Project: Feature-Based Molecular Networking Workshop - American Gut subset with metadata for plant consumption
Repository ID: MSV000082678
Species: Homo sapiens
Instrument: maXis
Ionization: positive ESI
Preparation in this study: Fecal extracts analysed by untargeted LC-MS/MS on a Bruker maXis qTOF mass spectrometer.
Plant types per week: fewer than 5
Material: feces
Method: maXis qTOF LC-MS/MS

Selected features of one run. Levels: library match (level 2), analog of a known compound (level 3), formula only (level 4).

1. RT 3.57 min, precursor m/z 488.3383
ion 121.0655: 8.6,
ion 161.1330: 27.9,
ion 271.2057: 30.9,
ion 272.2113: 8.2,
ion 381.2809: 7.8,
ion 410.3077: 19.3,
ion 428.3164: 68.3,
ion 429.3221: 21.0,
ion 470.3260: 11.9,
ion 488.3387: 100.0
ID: C29H46NO5+; most likely C29H45NO5 as [M+H]+. No structure assigned. Likely class: Steroids and steroid derivatives. Confidence 0.93.
Assigned peaks: 121.0655 C8H9O+; 161.1330 C12H17+; 271.2057 C19H27O+; 381.2809 C26H37O2+; 410.3077 C27H40NO2+; 428.3164 C27H42NO3+; 488.3387 C29H46NO5+ (precursor)

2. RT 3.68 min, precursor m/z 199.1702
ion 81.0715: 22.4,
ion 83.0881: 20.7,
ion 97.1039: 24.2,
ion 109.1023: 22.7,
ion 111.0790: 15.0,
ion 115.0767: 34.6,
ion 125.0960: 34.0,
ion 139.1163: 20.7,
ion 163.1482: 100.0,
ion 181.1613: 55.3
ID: C12H23O2+; most likely C12H22O2 as [M+H]+. No structure assigned. Confidence 0.95.
Assigned peaks: 109.1023 C8H13+; 115.0767 C6H11O2+; 125.0960 C8H13O+; 163.1482 C12H19+

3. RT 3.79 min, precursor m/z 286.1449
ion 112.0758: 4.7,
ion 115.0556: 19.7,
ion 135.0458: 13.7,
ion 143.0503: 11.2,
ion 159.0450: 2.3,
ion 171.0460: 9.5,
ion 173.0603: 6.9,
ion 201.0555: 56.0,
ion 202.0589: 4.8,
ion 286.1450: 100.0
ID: [M+H]+ of Piperine (C17H19NO3); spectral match. O=C(C=CC=Cc1ccc2c(c1)OCO2)N1CCCCC1 Isomers are not excluded.
Assigned peaks: 112.0758 C6H10NO+ from *C(=O)N1CCCCC1; 115.0556 C9H7+; 135.0458 C8H7O2+; 143.0503 C10H7O+; 159.0450 C10H7O2+; 171.0460 C11H7O2+; 173.0603 C11H9O2+ from *C=CC=Cc1ccc2c(c1)OCO2; 201.0555 C12H9O3+ from *C(=O)C=CC=Cc1ccc2c(c1)OCO2; 286.1450 C17H20NO3+ (precursor)

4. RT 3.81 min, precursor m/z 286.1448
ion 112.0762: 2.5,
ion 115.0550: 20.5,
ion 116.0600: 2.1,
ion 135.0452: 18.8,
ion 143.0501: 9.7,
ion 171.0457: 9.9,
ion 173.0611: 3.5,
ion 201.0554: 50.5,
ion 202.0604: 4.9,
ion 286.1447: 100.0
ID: Putatively Piperine (C17H19NO3, [M+H]+): C1CCCCN1C(=O)C=CC=Cc1ccc2c(c1)OCO2. Compound class: Alkaloids and derivatives.
Assigned peaks: 112.0762 C6H10NO+ from *C(=O)N1CCCCC1; 115.0550 C9H7+; 135.0452 C8H7O2+; 143.0501 C10H7O+; 171.0457 C11H7O2+; 173.0611 C11H9O2+ from *C=CC=Cc1ccc2c(c1)OCO2; 201.0554 C12H9O3+ from *C(=O)C=CC=Cc1ccc2c(c1)OCO2; 286.1447 C17H20NO3+ (precursor)

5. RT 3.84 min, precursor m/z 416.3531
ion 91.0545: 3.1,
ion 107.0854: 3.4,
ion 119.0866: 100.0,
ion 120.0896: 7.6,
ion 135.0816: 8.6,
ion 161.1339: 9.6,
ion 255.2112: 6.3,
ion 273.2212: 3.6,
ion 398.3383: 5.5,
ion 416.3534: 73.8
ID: Ion formula C27H46NO2+; adduct and structure open. Likely class: Steroids and steroid derivatives. Confidence 1.00.
Assigned peaks: 119.0866 C9H11+; 135.0816 C9H11O+; 161.1339 C12H17+; 255.2112 C19H27+; 416.3534 C27H46NO2+ (precursor)

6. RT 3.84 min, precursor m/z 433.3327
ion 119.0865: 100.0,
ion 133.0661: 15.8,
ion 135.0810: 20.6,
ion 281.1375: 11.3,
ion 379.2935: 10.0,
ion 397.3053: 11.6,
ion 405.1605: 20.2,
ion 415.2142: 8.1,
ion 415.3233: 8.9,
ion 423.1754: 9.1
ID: Ion formula C27H45O4+; adduct and structure open. Confidence 0.98.
Assigned peaks: 119.0865 C9H11+; 133.0661 C9H9O+; 135.0810 C9H11O+; 415.3233 C27H43O3+

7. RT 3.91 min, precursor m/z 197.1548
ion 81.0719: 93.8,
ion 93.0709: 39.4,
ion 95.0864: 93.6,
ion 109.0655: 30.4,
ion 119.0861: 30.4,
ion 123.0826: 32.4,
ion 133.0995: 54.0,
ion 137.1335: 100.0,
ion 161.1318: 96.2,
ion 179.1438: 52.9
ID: Ion formula C12H21O2+; adduct and structure open. Confidence 1.00.
Assigned peaks: 93.0709 C7H9+; 95.0864 C7H11+; 109.0655 C7H9O+; 119.0861 C9H11+; 137.1335 C10H17+; 179.1438 C12H19O+

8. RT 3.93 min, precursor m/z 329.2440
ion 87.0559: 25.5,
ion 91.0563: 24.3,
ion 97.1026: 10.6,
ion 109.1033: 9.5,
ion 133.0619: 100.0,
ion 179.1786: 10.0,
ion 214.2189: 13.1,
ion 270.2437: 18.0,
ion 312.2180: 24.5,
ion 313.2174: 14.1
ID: C17H33N2O4+; most likely C17H32N2O4 as [M+H]+. No structure assigned. Likely class: Carboxylic acids and derivatives. Confidence 0.93.
Assigned peaks: 87.0559 C3H7N2O+; 97.1026 C7H13+; 133.0619 C4H9N2O3+; 214.2189 C13H28NO+; 270.2437 C16H32NO2+; 312.2180 C17H30NO4+
